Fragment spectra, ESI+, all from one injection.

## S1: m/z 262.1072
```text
198.0914 : 100 [C13H12NO+ (loss of CH2O2 + H2O)]
216.1020 : 39 [C13H14NO2+ (loss of CH2O2)]
183.0680 : 28 [C12H9NO+•]
200.1071 : 25 [C13H14NO+ (loss of CH2O3)]
244.0967 : 25 [C14H14NO3+ (loss of H2O)]
262.1059 : 19 [precursor]
226.0860 : 17 [C14H12NO2+ (loss of 2 H2O)]
146.0271 : 17
158.0601 : 14 [C10H8NO+]
144.0444 : 11 [C9H6NO+]
170.0964 : 9 [C12H12N+ (loss of C2H4O4)]
162.0549 : 8 [C9H8NO2+]
120.0445 : 7 [C7H6NO+]
174.0548 : 7 [C10H8NO2+ (loss of C4H8O2)]
95.0508 : 7
221.0704 : 6
174.0914 : 6 [C11H12NO+ (loss of C3H4O3)]
170.0450 : 6 [C7H8NO4+ (loss of C7H8)]
182.0965 : 5 [C13H12N+ (loss of CH4O4)]
130.0651 : 5 [C9H8N+]
100.0220 : 4
172.1122 : 4 [C12H14N+ (loss of C2H2O4)]
190.0498 : 4 [C10H8NO3+ (loss of C4H8O)]
220.0691 : 4
172.0390 : 4
180.0806 : 3
156.0806 : 3
146.0594 : 3
```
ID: Likely formula C14H15NO4 ([M+H]+, ion C14H16NO4+). Eluted at 12.0 min.

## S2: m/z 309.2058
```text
105.0703 : 100 [C8H9+]
193.1224 : 47 [C12H17O2+]
159.0805 : 26 [C11H11O+]
115.0393 : 23 [C5H7O3+]
221.1169 : 16 [C13H17O3+ (loss of C5H12O)]
309.2050 : 16 [precursor]
81.0705 : 16 [C6H9+]
133.1013 : 15 [C10H13+]
137.0598 : 15 [C8H9O2+]
95.0860 : 14 [C7H11+]
281.2111 : 12 [C17H29O3+ (loss of CO)]
123.0807 : 11 [C8H11O+]
107.0858 : 11 [C8H11+]
179.1432 : 11 [C12H19O+]
165.0544 : 11 [C9H9O3+]
85.0290 : 11 [C4H5O2+]
121.1014 : 10 [C9H13+]
93.0704 : 9 [C7H9+]
83.0861 : 9 [C6H11+]
119.0858 : 9 [C9H11+]
175.1118 : 9 [C12H15O+]
161.1326 : 9 [C12H17+]
109.1015 : 9 [C8H13+]
253.1433 : 9 [C14H21O4+ (loss of C4H8)]
79.0549 : 8 [C6H7+]
147.1168 : 8 [C11H15+]
249.1854 : 7 [C16H25O2+ (loss of C2H4O2)]
109.0651 : 7 [C7H9O+]
```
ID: Tentative composition C18H29O4+. Eluted at 12.0 min.

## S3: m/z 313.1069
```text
313.1068 : 100 [precursor]
295.0963 : 24 [C18H15O4+ (loss of H2O)]
220.0729 : 11 [C12H12O4+•]
95.0496 : 7 [C6H7O+]
285.1122 : 4 [C17H17O4+ (loss of CO)]
280.0728 : 4 [C17H12O4+•]
269.1171 : 4 [C17H17O3+ (loss of CO2)]
271.0965 : 4 [C16H15O4+ (loss of C2H2O)]
191.0704 : 4 [C11H11O3+]
283.0602 : 3 [C16H11O5+ (loss of C2H6)]
255.0651 : 3 [C15H11O4+ (loss of C3H6O)]
252.0779 : 3 [C16H12O3+•]
219.0651 : 3 [C12H11O4+ (loss of C6H6O)]
270.0885 : 3 [C16H14O4+•]
267.1003 : 3
105.0702 : 2 [C8H9+]
254.0935 : 2
247.0600 : 2 [C13H11O5+ (loss of C5H6)]
215.0697 : 1
95.0861 : 1 [C7H11+]
256.0720 : 1
269.0817 : 1 [C16H13O4+ (loss of C2H4O)]
81.0704 : 1 [C6H9+]
298.0834 : 1
233.0808 : 1
297.0765 : 1
109.1013 : 1
113.0577 : 1
```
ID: Composition C18H17O5+; not identified further. Eluted at 12.1 min.

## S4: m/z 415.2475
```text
161.0961 : 100 [C11H13O+]
95.0496 : 73 [C6H7O+]
105.0703 : 63 [C8H9+]
133.1013 : 56 [C10H13+]
119.0858 : 56 [C9H11+]
109.0651 : 50 [C7H9O+]
107.0859 : 49 [C8H11+]
95.0860 : 43 [C7H11+]
93.0704 : 39 [C7H9+]
123.0806 : 38 [C8H11O+]
143.0855 : 35 [C11H11+]
81.0705 : 33 [C6H9+]
109.1015 : 32 [C8H13+]
145.1012 : 32 [C11H13+]
219.1380 : 28 [C14H19O2+]
121.0650 : 28 [C8H9O+]
121.1014 : 25 [C9H13+]
91.0548 : 24 [C7H7+]
149.0961 : 22 [C10H13O+]
131.0856 : 21 [C10H11+]
173.1324 : 20 [C13H17+]
191.1431 : 17 [C13H19O+]
179.1067 : 16 [C11H15O2+]
207.1017 : 16 [C12H15O3+]
415.2535 : 16 [precursor]
79.0549 : 16 [C6H7+]
202.1074 : 15
189.1273 : 14 [C13H17O+]
```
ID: Composition C25H35O5+; not identified further. Eluted at 12.1 min.

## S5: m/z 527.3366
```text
107.0859 : 100 [C8H11+]
161.0961 : 86 [C11H13O+]
123.0806 : 77 [C8H11O+]
133.1013 : 75 [C10H13+]
95.0860 : 72 [C7H11+]
105.0703 : 67 [C8H9+]
83.0497 : 67 [C5H7O+]
121.1014 : 60 [C9H13+]
119.0858 : 60 [C9H11+]
93.0704 : 59 [C7H9+]
109.0652 : 54 [C7H9O+]
81.0705 : 47 [C6H9+]
173.1326 : 46 [C13H17+]
109.1016 : 44 [C8H13+]
145.1011 : 42 [C11H13+]
159.1169 : 38 [C12H15+]
135.0806 : 35 [C9H11O+]
163.1117 : 35 [C11H15O+]
131.0856 : 35 [C10H11+]
95.0497 : 34 [C6H7O+]
135.1169 : 34
121.0651 : 34 [C8H9O+]
171.1169 : 34 [C13H15+]
149.0962 : 32 [C10H13O+]
79.0549 : 28 [C6H7+]
91.0548 : 27 [C7H7+]
147.1169 : 27 [C11H15+]
111.0807 : 26 [C7H11O+]
```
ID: Level 3: related to the [M+H-2H2O]+ ion of Cucurbitacin IIb, CC(C)(O)CCC(=O)C(C)(O)C1C(O)CC2(C)C3CC=C4C(CC(O)C(O)C4(C)C)C3(C)C(=O)CC12C, with +C2H2O (+42.0106 Da). 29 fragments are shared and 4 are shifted. Ion formula C32H47O6+. The link is tentative. Eluted at 12.2 min.

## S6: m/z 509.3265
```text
107.0859 : 100 [C8H11+]
95.0860 : 76 [C7H11+]
93.0703 : 72 [C7H9+]
119.0857 : 70 [C9H11+]
83.0497 : 70 [C5H7O+]
187.1117 : 65
121.1014 : 62 [C9H13+]
105.0702 : 62 [C8H9+]
123.0806 : 60 [C8H11O+]
133.1012 : 59 [C10H13+]
145.1011 : 57 [C11H13+]
163.1116 : 54
135.0805 : 53 [C9H11O+]
173.1325 : 53 [C13H17+]
509.3245 : 50 [precursor]
159.1168 : 47 [C12H15+]
109.0651 : 46 [C7H9O+]
149.0961 : 44 [C10H13O+]
81.0704 : 41 [C6H9+]
189.1273 : 41
161.0960 : 41 [C11H13O+]
131.0856 : 40 [C10H11+]
171.1168 : 37 [C13H15+]
121.0650 : 37 [C8H9O+]
91.0547 : 36 [C7H7+]
109.1015 : 35 [C8H13+]
255.1742 : 35
201.1274 : 35
```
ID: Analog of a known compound (C#CCOC(=O)C1(C)CCC2(C)CCC3(C)C(=C2C1)CC(=O)C1C2(C)CCC(OC(C)=O)C(C)(C)C2CCC13C); mass difference -42.0470, -C3H6. 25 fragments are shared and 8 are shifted. That gives C32H44O5 ([M+H]+). The scaffold is a hypothesis. Eluted at 12.2 min.

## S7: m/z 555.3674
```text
93.0704 : 100 [C7H9+]
137.0961 : 93 [C9H13O+]
95.0860 : 89 [C7H11+]
83.0497 : 78 [C5H7O+]
127.0392 : 73 [C6H7O3+]
105.0702 : 67 [C8H9+]
107.0860 : 66 [C8H11+]
121.0651 : 63 [C8H9O+]
555.3726 : 63 [precursor]
187.1118 : 56 [C13H15O+]
163.1117 : 53 [C11H15O+]
119.0858 : 51 [C9H11+]
145.1012 : 49 [C11H13+]
121.1013 : 47 [C9H13+]
141.0912 : 46 [C8H13O2+]
81.0704 : 45 [C6H9+]
147.1168 : 42 [C11H15+]
123.0807 : 41 [C8H11O+]
109.0652 : 39 [C7H9O+]
189.1273 : 35 [C13H17O+]
384.1073 : 35
91.0548 : 33 [C7H7+]
159.1170 : 33 [C12H15+]
313.2158 : 32 [C21H29O2+]
139.0754 : 32 [C8H11O2+]
133.1013 : 32 [C10H13+]
149.0963 : 29 [C10H13O+]
202.1073 : 27
```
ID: Composition C34H51O6+; not identified further. Eluted at 12.5 min.

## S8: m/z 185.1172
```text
73.0655 : 100 [C4H9O+]
113.0601 : 91 [C6H9O2+ (loss of C4H8O)]
95.0497 : 41 [C6H7O+ (loss of C4H10O2)]
85.0654 : 35 [C5H9O+]
101.0602 : 31 [C5H9O2+ (loss of C5H8O)]
139.1119 : 19 [C9H15O+ (loss of CH2O2)]
121.1015 : 18 [C9H13+ (loss of CH2O2 + H2O)]
83.0498 : 15 [C5H7O+]
185.1171 : 15 [precursor]
84.0450 : 8
131.0705 : 8 [C6H11O3+ (loss of C4H6)]
71.0499 : 8 [C4H7O+]
81.0706 : 7 [C6H9+]
70.0658 : 6
97.0653 : 5 [C6H9O+ (loss of C4H8O2)]
157.1012 : 5
86.0970 : 5
167.1063 : 5 [C10H15O2+ (loss of H2O)]
79.0549 : 5 [C6H7+]
142.0780 : 5
93.0704 : 5 [C7H9+ (loss of C3H8O3)]
144.0654 : 4
97.1015 : 4 [C7H13+ (loss of C3H4O3)]
125.0964 : 4
95.0861 : 4
120.9648 : 3
111.0806 : 3
123.1170 : 3
```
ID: Composition C10H17O3+; not identified further. Eluted at 12.5 min.

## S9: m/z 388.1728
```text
388.1732 : 100 [precursor]
326.1726 : 23 [C18H25NNaO3+ (loss of CH2O3)]
310.0898 : 19
224.0894 : 16 [C9H15NNaO4+]
248.0894 : 14 [C11H15NNaO4+]
205.0837 : 9 [C10H14NaO3+]
370.1625 : 4 [C19H25NNaO5+ (loss of H2O)]
342.1674 : 3 [C18H25NNaO4+ (loss of CH2O2)]
292.0789 : 3 [C12H15NNaO6+ (loss of C7H12)]
178.0840 : 3 [C8H13NNaO2+]
180.0995 : 3 [C8H15NNaO2+]
256.0944 : 2 [C13H15NNaO3+]
264.0843 : 2 [C11H15NNaO5+]
196.0942 : 2 [C8H15NNaO3+]
110.0216 : 2 [C3H5NNaO2+]
352.1512 : 2
165.0524 : 1 [C7H10NaO3+]
150.0890 : 1 [C7H13NNaO+]
138.0187 : 1 [C6H4NO3+]
215.0680 : 1 [C11H12NaO3+]
204.0995 : 1 [C10H15NNaO2+]
257.1024 : 1 [C12H17O6+]
360.1794 : 1 [C18H27NNaO5+ (loss of CO)]
187.0733 : 1 [C10H12NaO2+]
344.1832 : 1
220.0941 : 1
266.0986 : 1
206.0775 : 1
```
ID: Likely formula C19H27NO6 ([M+Na]+, ion C19H27NNaO6+). Eluted at 13.1 min.
Candidates for C19H27NO6 [M+Na]+, with the chance of each: Harzianic acid, CCCC=CC=CC(O)=C1C(=O)C(CC(O)(C(=O)O)C(C)C)N(C)C1=O 44% | CCCC=CC=CC(O)=C1C(=O)NC(CC(O)(C(=O)O)C(C)CC)C1=O (in silico) 3% | other 53%

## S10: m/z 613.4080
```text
95.0861 : 100 [C7H11+]
109.1016 : 80 [C8H13+]
99.0809 : 61
107.0860 : 60 [C8H11+]
93.0704 : 59 [C7H9+]
121.1015 : 56 [C9H13+]
119.0858 : 54 [C9H11+]
123.0807 : 51 [C8H11O+]
137.0963 : 49 [C9H13O+]
133.1014 : 47 [C10H13+]
161.0961 : 39 [C11H13O+]
81.0705 : 36 [C6H9+]
105.0703 : 35 [C8H9+]
173.1325 : 35 [C13H17+]
109.0652 : 34 [C7H9O+]
95.0497 : 31 [C6H7O+]
145.1013 : 29 [C11H13+]
121.0651 : 26 [C8H9O+]
147.1169 : 24 [C11H15+]
123.1171 : 24 [C9H15+]
131.0857 : 21 [C10H11+]
171.1169 : 21 [C13H15+]
135.0807 : 21 [C9H11O+]
91.0547 : 20 [C7H7+]
149.0962 : 20 [C10H13O+]
111.0809 : 19
159.1170 : 19 [C12H15+]
219.1378 : 18
```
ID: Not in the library, but it fragments like carbenoxolone (CC1(C(=O)O)CCC2(C)CCC3(C)C(=CC(=O)C4C5(C)CCC(OC(=O)CCC(=O)O)C(C)(C)C5CCC43C)C2C1) offset by +42.0470 = +C3H6. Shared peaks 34, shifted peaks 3. So [M+H]+ of C37H56O7. The formula is firmer than the structure. Eluted at 13.2 min.

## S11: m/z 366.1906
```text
138.0186 : 100 [C6H4NO3+]
242.1022 : 48 [C11H16NO5+]
234.1124 : 32 [C13H16NO3+]
320.1856 : 32 [C18H26NO4+ (loss of CH2O2)]
123.0806 : 25 [C8H11O+]
366.1911 : 24 [precursor]
95.0860 : 16 [C7H11+]
154.0499 : 14 [C7H8NO3+]
198.1125 : 14 [C10H16NO3+]
81.0341 : 11 [C5H5O+]
112.0396 : 9 [C5H6NO2+]
156.0291 : 8 [C6H6NO4+]
202.1074 : 7 [C9H16NO4+]
288.1076 : 6
138.0914 : 6 [C8H12NO+]
224.0916 : 6 [C11H14NO4+]
126.0551 : 5 [C6H8NO2+]
174.1125 : 4 [C8H16NO3+]
140.0342 : 4
88.0398 : 4
226.1073 : 4
156.1020 : 3
81.0705 : 3
244.1182 : 2
348.1808 : 2
```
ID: Likely formula C19H27NO6 ([M+H]+, ion C19H28NO6+). Eluted at 13.2 min.
Candidates for C19H27NO6 [M+H]+, with the chance of each: Harzianic acid, CCCC=CC=CC(O)=C1C(=O)C(CC(O)(C(=O)O)C(C)C)N(C)C1=O 45% | other 55%

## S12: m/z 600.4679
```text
89.0603 : 100 [C4H9O2+]
133.0861 : 54 [C6H13O3+]
71.0862 : 20 [C5H11+]
177.1123 : 19 [C8H17O4+]
85.1018 : 18 [C6H13+]
257.2476 : 8 [C16H33O2+]
117.0914 : 7 [C6H13O2+]
73.0655 : 7 [C4H9O+]
583.4431 : 7 [C30H63O10+ (loss of NH3)]
87.0446 : 7 [C4H7O2+]
301.2733 : 5
107.0707 : 4 [C4H11O3+]
97.1017 : 4 [C7H13+]
111.1172 : 3 [C8H15+]
415.2538 : 3 [C18H39O10+]
213.2214 : 3 [C14H29O+]
99.1173 : 3 [C7H15+]
169.1954 : 3 [C12H25+]
221.1386 : 2 [C10H21O5+]
131.0704 : 2 [C6H11O3+]
83.0861 : 2 [C6H11+]
```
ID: Level 2: Polidocanol | C30H62O10 | [M+NH4]+ | CCCCCCCCCCCCOCCOCCOCCOCCOCCOCCOCCOCCOCCO Chain, branch and double-bond positions are not determined. Compound class: Organooxygen compounds. Eluted at 13.3 min.

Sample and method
Source given for the study: Streptomyces
Mass spectrometer: Q Exactive
Extract: methanol
Genotype: wild type
Project: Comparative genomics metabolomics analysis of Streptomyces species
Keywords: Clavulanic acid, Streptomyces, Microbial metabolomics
